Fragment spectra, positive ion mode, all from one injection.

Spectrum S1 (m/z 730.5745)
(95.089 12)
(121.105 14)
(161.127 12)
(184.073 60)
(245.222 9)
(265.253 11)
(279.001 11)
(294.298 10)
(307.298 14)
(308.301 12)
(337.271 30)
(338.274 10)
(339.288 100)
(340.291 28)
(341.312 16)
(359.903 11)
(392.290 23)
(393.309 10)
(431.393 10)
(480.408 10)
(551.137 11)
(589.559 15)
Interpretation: Composition C41H81NO7P+; not identified further. (p = 0.99). Eluted at 3.6 min.
Peak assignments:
  184.073 = C5H15NO4P+
  265.253 = C18H33O+
  307.298 = C21H39O+
  337.271 = C21H37O3+
  339.288 = C21H39O3+
  392.290 = C20H43NO4P+
  393.309 = C21H46O4P+

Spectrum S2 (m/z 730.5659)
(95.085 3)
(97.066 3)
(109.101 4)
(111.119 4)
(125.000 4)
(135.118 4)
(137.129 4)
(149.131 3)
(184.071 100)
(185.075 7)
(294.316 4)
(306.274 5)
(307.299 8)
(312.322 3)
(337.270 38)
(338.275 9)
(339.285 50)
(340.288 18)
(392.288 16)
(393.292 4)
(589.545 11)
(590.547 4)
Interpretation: Composition C41H81NO7P+; not identified further. (p = 1.00). Eluted at 3.0 min.
Peak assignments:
  125.000 = C2H6O4P+
  184.071 = C5H15NO4P+
  294.316 = C20H40N+
  307.299 = C21H39O+
  392.288 = C20H43NO4P+

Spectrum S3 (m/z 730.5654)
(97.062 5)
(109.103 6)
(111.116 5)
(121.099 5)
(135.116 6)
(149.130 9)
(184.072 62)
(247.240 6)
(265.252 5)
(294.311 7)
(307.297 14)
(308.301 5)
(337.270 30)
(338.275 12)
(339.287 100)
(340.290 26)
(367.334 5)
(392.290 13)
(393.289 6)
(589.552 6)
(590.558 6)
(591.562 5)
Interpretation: Composition C41H81NO7P+; not identified further. (p = 1.00). Eluted at 6.6 min.
Peak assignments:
  111.116 = C8H15+
  135.116 = C10H15+
  184.072 = C5H15NO4P+
  247.240 = C18H31+
  265.252 = C18H33O+
  307.297 = C21H39O+
  337.270 = C21H37O3+
  339.287 = C21H39O3+
  367.334 = C27H43+
  589.552 = C39H73O3+
  590.558 = C35H77NO3P+

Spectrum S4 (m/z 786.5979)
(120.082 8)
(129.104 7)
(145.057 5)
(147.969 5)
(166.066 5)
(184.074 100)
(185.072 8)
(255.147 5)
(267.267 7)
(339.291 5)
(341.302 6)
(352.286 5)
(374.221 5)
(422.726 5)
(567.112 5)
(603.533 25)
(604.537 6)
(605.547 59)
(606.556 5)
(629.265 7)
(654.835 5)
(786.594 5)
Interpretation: [M+H]+ of PC 36:2, C44H84NO8P (rule-based lipid annotation). Eluted at 2.0 min.
Peak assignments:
  267.267 = C18H35O+
  341.302 = C21H41O3+
  352.286 = C21H38NO3+
  603.533 = C39H71O4+
  605.547 = C39H73O4+
  786.594 = precursor

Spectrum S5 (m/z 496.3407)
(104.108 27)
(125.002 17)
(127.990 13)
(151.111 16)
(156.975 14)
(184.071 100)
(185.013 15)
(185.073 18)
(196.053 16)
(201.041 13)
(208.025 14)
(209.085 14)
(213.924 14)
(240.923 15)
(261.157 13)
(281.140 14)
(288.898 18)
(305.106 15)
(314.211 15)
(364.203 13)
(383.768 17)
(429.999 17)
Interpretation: LPC 16:0, C24H50NO7P, [M+H]+; lysophosphatidylcholine by its class-specific fragments. Eluted at 2.3 min.
Peak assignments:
  104.108 = C5H14NO+
  151.111 = C10H15O+
  184.071 = C5H15NO4P+
  314.211 = C13H33NO5P+

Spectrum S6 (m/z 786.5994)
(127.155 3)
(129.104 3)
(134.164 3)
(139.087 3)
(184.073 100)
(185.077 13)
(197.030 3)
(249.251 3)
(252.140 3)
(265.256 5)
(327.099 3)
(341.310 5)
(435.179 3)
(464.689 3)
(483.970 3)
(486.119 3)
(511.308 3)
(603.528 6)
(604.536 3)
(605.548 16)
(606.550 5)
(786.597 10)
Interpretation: Composition C44H85NO8P+; not identified further. (p = 0.98). Eluted at 6.1 min.
Peak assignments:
  184.073 = C5H15NO4P+
  605.548 = C39H73O4+
  786.597 = precursor

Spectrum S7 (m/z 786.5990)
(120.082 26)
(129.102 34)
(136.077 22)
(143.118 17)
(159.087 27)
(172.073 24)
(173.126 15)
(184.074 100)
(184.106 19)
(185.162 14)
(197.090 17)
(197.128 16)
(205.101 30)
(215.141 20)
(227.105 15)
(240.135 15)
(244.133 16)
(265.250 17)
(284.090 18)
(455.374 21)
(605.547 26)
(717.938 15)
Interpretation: PC 36:2, C44H84NO8P, [M+H]+; phosphatidylcholine by its class-specific fragments. Eluted at 1.8 min.
Peak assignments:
  120.082 = C8H10N+
  172.073 = C4H15NO4P+
  205.101 = C16H13+
  215.141 = C15H19O+
  240.135 = C9H23NO4P+
  244.133 = C15H18NO2+
  265.250 = C18H33O+
  455.374 = C27H51O5+
  605.547 = C39H73O4+

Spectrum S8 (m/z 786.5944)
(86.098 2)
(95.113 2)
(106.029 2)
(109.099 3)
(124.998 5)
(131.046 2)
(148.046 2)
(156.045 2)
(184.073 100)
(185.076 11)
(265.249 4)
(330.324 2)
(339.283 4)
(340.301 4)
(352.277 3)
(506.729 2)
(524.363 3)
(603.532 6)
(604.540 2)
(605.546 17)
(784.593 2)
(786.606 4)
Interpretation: [M+H]+ of PC 36:2, C44H84NO8P (rule-based lipid annotation). Eluted at 7.7 min.
Peak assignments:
  184.073 = C5H15NO4P+
  603.532 = C39H71O4+
  786.606 = precursor

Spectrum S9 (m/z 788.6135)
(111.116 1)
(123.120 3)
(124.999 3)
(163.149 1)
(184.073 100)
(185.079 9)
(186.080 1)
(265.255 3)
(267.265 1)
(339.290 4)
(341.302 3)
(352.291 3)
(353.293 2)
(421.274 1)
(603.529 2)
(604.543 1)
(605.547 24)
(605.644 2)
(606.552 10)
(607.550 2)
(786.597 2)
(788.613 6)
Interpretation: Fragments are those of a phosphatidylcholine. Mass fits PC 36:1, C44H86NO8P, as [M+H]+. Eluted at 10.3 min.
Peak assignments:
  184.073 = C5H15NO4P+
  605.547 = C39H73O4+
  788.613 = precursor

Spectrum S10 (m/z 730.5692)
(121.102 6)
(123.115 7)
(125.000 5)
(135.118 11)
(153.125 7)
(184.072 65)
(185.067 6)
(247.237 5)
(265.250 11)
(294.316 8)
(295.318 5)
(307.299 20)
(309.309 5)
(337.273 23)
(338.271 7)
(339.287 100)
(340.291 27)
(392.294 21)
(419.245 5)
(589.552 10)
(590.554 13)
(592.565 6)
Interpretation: Composition C41H81NO7P+; not identified further. (p = 0.99). Eluted at 6.6 min.
Peak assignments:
  121.102 = C9H13+
  123.115 = C9H15+
  125.000 = C2H6O4P+
  135.118 = C10H15+
  184.072 = C5H15NO4P+
  265.250 = C18H33O+
  294.316 = C20H40N+
  307.299 = C21H39O+
  337.273 = C21H37O3+
  339.287 = C21H39O3+
  589.552 = C39H73O3+
  592.565 = C38H74NO3+

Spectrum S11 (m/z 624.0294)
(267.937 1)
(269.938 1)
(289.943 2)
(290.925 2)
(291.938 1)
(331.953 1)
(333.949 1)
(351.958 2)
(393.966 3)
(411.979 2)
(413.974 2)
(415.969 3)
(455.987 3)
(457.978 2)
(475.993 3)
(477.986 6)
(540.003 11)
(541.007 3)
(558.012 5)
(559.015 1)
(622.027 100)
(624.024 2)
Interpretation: Unknown. Eluted at 7.4 min.

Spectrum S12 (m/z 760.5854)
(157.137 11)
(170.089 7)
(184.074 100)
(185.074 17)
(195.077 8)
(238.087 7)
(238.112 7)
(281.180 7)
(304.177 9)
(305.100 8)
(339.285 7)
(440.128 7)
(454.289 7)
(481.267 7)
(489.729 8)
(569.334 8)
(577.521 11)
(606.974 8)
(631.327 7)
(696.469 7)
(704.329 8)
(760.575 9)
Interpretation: PC 34:1, C42H82NO8P, [M+H]+; phosphatidylcholine by its class-specific fragments. Eluted at 2.0 min.
Peak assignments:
  195.077 = C7H16O4P+
  238.087 = C15H12NO2+
  454.289 = C21H45NO7P+
  760.575 = precursor

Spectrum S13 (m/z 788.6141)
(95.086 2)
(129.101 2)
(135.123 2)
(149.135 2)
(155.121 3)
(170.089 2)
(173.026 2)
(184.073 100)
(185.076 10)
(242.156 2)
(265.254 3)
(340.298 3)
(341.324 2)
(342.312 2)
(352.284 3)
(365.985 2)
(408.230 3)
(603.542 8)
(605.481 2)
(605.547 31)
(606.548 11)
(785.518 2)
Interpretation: Fragments are those of a phosphatidylcholine. Mass fits PC 36:1, C44H86NO8P, as [M+H]+. Eluted at 10.2 min.
Peak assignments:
  184.073 = C5H15NO4P+
  605.547 = C39H73O4+

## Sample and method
Mass spectrometer: maXis
Run details: method: aqueous extract, maXis; run type: blank
Data set: Human dataset
Keywords: Human, Gastrointestinal tract
